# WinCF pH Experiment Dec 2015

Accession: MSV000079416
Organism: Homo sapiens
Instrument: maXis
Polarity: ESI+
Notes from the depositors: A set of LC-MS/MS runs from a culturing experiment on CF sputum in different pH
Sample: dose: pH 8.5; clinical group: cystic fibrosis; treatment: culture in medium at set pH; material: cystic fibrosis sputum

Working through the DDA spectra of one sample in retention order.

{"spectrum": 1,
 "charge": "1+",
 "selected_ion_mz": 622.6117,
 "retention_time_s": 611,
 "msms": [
  {"mass": 140.1456, "i": 0.098},
  {"mass": 210.1959, "i": 0.114},
  {"mass": 232.9194, "i": 0.091},
  {"mass": 250.2518, "i": 0.118, "assignment": "C17H32N+"},
  {"mass": 252.2636, "i": 0.245},
  {"mass": 264.2662, "i": 1.000, "assignment": "C18H34N+"},
  {"mass": 265.2673, "i": 0.282},
  {"mass": 279.1678, "i": 0.091},
  {"mass": 282.2786, "i": 0.265, "assignment": "C18H36NO+"},
  {"mass": 286.3085, "i": 0.211, "assignment": "C18H40NO+"},
  {"mass": 313.2684, "i": 0.156},
  {"mass": 508.5380, "i": 0.320},
  {"mass": 619.5950, "i": 0.097},
  {"mass": 620.5809, "i": 0.112}
]}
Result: Lipid: Cer 18:1;O2/22:0 (C40H79NO3, [M+H]+).

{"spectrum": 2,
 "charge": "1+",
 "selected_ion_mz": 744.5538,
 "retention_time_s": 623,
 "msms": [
  {"mass": 164.0075, "i": 0.121},
  {"mass": 184.0718, "i": 1.000, "assignment": "C5H15NO4P+"},
  {"mass": 185.0744, "i": 0.108},
  {"mass": 251.0908, "i": 0.164, "assignment": "C13H15O5+"},
  {"mass": 260.1630, "i": 0.082, "assignment": "C16H22NO2+"},
  {"mass": 269.0996, "i": 0.132},
  {"mass": 601.5201, "i": 0.192, "assignment": "C39H69O4+"},
  {"mass": 602.5291, "i": 0.075},
  {"mass": 603.5358, "i": 0.311, "assignment": "C39H71O4+"},
  {"mass": 604.5327, "i": 0.110},
  {"mass": 605.5490, "i": 0.366, "assignment": "C39H73O4+"},
  {"mass": 607.5571, "i": 0.078},
  {"mass": 741.5148, "i": 0.073},
  {"mass": 742.5188, "i": 0.141}
]}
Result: Formula only (level 4): ion C41H79NO8P+; adduct uncertain.

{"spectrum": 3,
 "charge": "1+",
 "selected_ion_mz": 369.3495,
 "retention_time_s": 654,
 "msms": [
  {"mass": 95.0857, "i": 0.447, "assignment": "C7H11+"},
  {"mass": 109.1010, "i": 0.517, "assignment": "C8H13+"},
  {"mass": 119.0848, "i": 0.359, "assignment": "C9H11+"},
  {"mass": 121.1023, "i": 0.487},
  {"mass": 123.1164, "i": 0.475, "assignment": "C9H15+"},
  {"mass": 135.1133, "i": 0.494},
  {"mass": 147.1159, "i": 0.958, "assignment": "C11H15+"},
  {"mass": 149.1309, "i": 0.441, "assignment": "C11H17+"},
  {"mass": 161.1312, "i": 1.000, "assignment": "C12H17+"},
  {"mass": 163.1476, "i": 0.334, "assignment": "C12H19+"},
  {"mass": 175.1477, "i": 0.485, "assignment": "C13H19+"},
  {"mass": 203.1725, "i": 0.288},
  {"mass": 215.1790, "i": 0.332, "assignment": "C16H23+"},
  {"mass": 259.2397, "i": 0.519, "assignment": "C19H31+"}
]}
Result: Ion formula C27H45+; adduct and structure open.

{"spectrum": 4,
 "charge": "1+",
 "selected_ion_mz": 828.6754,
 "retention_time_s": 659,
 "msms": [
  {"mass": 98.1015, "i": 0.064},
  {"mass": 122.0920, "i": 0.056},
  {"mass": 184.0722, "i": 1.000, "assignment": "C5H15NO4P+"},
  {"mass": 185.0753, "i": 0.111},
  {"mass": 295.1955, "i": 0.063},
  {"mass": 488.3799, "i": 0.061},
  {"mass": 493.3436, "i": 0.071},
  {"mass": 650.6242, "i": 0.068, "assignment": "C45H80NO+"},
  {"mass": 687.6166, "i": 0.091},
  {"mass": 689.6323, "i": 0.060},
  {"mass": 766.5590, "i": 0.075},
  {"mass": 825.9992, "i": 0.069},
  {"mass": 826.6793, "i": 0.057},
  {"mass": 828.6772, "i": 0.113, "assignment": "C48H95NO7P+ precursor"}
]}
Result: Lipid: PC O-40:2 (C48H94NO7P, [M+H]+). Sum composition; the individual chains are not resolved.

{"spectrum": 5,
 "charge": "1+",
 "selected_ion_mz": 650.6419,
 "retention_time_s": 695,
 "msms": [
  {"mass": 116.0704, "i": 0.062, "assignment": "C5H10NO2+"},
  {"mass": 116.0854, "i": 0.069},
  {"mass": 252.2611, "i": 0.089},
  {"mass": 264.2673, "i": 1.000, "assignment": "C18H34N+"},
  {"mass": 265.2662, "i": 0.192},
  {"mass": 282.2786, "i": 0.170, "assignment": "C18H36NO+"},
  {"mass": 283.2773, "i": 0.080},
  {"mass": 286.3208, "i": 0.063},
  {"mass": 536.5754, "i": 0.069, "assignment": "C36H74NO+"},
  {"mass": 536.5914, "i": 0.067},
  {"mass": 632.6351, "i": 0.066, "assignment": "C42H82NO2+ loss of H2O"},
  {"mass": 647.6085, "i": 0.085},
  {"mass": 648.5789, "i": 0.090},
  {"mass": 648.6251, "i": 0.115}
]}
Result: Fragments are those of a ceramide. Mass fits Cer 18:1;O2/24:0, C42H83NO3, as [M+H]+.

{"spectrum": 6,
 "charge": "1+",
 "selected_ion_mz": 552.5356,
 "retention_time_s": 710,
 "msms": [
  {"mass": 252.2673, "i": 0.123, "assignment": "C17H34N+"},
  {"mass": 254.2835, "i": 0.095, "assignment": "C17H36N+"},
  {"mass": 264.2661, "i": 1.000, "assignment": "C18H34N+"},
  {"mass": 265.2714, "i": 0.357},
  {"mass": 266.2798, "i": 0.109},
  {"mass": 268.2964, "i": 0.075},
  {"mass": 278.2793, "i": 0.090},
  {"mass": 282.2773, "i": 0.375, "assignment": "C18H36NO+"},
  {"mass": 282.3133, "i": 0.262, "assignment": "C19H40N+"},
  {"mass": 283.2832, "i": 0.069},
  {"mass": 283.3117, "i": 0.095},
  {"mass": 492.5478, "i": 0.191},
  {"mass": 534.5594, "i": 0.129},
  {"mass": 550.6147, "i": 0.087}
]}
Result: C35H70NO3+; most likely C35H69NO3 as [M+H]+. No structure assigned.

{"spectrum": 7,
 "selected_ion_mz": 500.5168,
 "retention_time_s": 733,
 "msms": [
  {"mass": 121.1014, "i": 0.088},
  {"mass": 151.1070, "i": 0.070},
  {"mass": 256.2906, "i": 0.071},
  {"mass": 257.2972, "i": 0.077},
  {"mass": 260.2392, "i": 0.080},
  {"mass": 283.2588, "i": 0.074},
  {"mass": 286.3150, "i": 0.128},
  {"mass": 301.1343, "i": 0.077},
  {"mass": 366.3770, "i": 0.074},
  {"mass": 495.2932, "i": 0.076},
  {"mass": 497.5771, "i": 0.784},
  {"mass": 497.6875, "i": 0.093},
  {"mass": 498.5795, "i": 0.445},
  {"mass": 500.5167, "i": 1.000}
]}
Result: No annotation.

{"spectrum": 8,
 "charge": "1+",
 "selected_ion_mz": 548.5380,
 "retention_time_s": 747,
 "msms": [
  {"mass": 152.0885, "i": 0.219},
  {"mass": 254.2842, "i": 0.392, "assignment": "C17H36N+"},
  {"mass": 264.2670, "i": 1.000, "assignment": "C18H34N+"},
  {"mass": 265.2697, "i": 0.203},
  {"mass": 282.2780, "i": 0.344, "assignment": "C18H36NO+"},
  {"mass": 282.3177, "i": 0.639},
  {"mass": 484.2946, "i": 0.211},
  {"mass": 492.5564, "i": 0.494},
  {"mass": 501.3864, "i": 0.194},
  {"mass": 506.5715, "i": 0.297},
  {"mass": 519.5605, "i": 0.372},
  {"mass": 534.5536, "i": 0.272},
  {"mass": 545.5510, "i": 0.211},
  {"mass": 546.5696, "i": 0.550}
]}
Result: Cer 18:1;O2/18:0, C36H71NO3, [M+H-H2O]+; ceramide by its class-specific fragments.

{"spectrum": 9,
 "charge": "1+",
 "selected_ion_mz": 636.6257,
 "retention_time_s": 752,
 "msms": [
  {"mass": 252.2675, "i": 0.101, "assignment": "C17H34N+"},
  {"mass": 262.2536, "i": 0.087, "assignment": "C18H32N+"},
  {"mass": 264.2657, "i": 1.000, "assignment": "C18H34N+"},
  {"mass": 265.2727, "i": 0.264},
  {"mass": 266.2781, "i": 0.099},
  {"mass": 268.3035, "i": 0.101},
  {"mass": 282.2761, "i": 0.197, "assignment": "C18H36NO+"},
  {"mass": 283.2830, "i": 0.153},
  {"mass": 311.2911, "i": 0.088, "assignment": "C20H39O2+"},
  {"mass": 354.3720, "i": 0.087, "assignment": "C23H48NO+"},
  {"mass": 494.5635, "i": 0.096, "assignment": "C34H72N+"},
  {"mass": 588.5906, "i": 0.082},
  {"mass": 634.5510, "i": 0.082},
  {"mass": 634.5881, "i": 0.101}
]}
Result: ceramide; Cer 18:1;O2/23:0; C41H81NO3; [M+H]+.

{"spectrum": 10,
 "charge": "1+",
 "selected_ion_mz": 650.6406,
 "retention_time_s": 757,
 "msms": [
  {"mass": 212.2041, "i": 0.044},
  {"mass": 226.9513, "i": 0.044},
  {"mass": 252.2636, "i": 0.099},
  {"mass": 264.2668, "i": 1.000, "assignment": "C18H34N+"},
  {"mass": 265.2722, "i": 0.203},
  {"mass": 266.2835, "i": 0.059, "assignment": "C18H36N+"},
  {"mass": 282.2754, "i": 0.252},
  {"mass": 284.2914, "i": 0.088},
  {"mass": 292.2918, "i": 0.057},
  {"mass": 522.5498, "i": 0.057},
  {"mass": 632.6352, "i": 0.067, "assignment": "C42H82NO2+ loss of H2O"},
  {"mass": 647.6298, "i": 0.064},
  {"mass": 648.5533, "i": 0.069},
  {"mass": 648.6043, "i": 0.070}
]}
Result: [M+H]+ of Cer 18:1;O2/24:0, C42H83NO3 (rule-based lipid annotation).

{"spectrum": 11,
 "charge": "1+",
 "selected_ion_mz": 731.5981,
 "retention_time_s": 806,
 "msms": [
  {"mass": 136.0600, "i": 0.077},
  {"mass": 184.0716, "i": 1.000, "assignment": "C5H15NO4P+"},
  {"mass": 185.0798, "i": 0.113},
  {"mass": 208.9787, "i": 0.091},
  {"mass": 264.2726, "i": 0.090},
  {"mass": 313.2937, "i": 0.086},
  {"mass": 331.9919, "i": 0.079},
  {"mass": 339.2876, "i": 0.222, "assignment": "C21H39O3+"},
  {"mass": 345.9247, "i": 0.074},
  {"mass": 385.2704, "i": 0.078},
  {"mass": 451.7640, "i": 0.081},
  {"mass": 539.9172, "i": 0.073},
  {"mass": 545.9342, "i": 0.082},
  {"mass": 622.0272, "i": 0.073}
]}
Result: Fragments are those of a sphingomyelin. Mass fits SM 36:1;O2, C41H83N2O6P, as [M+H]+.
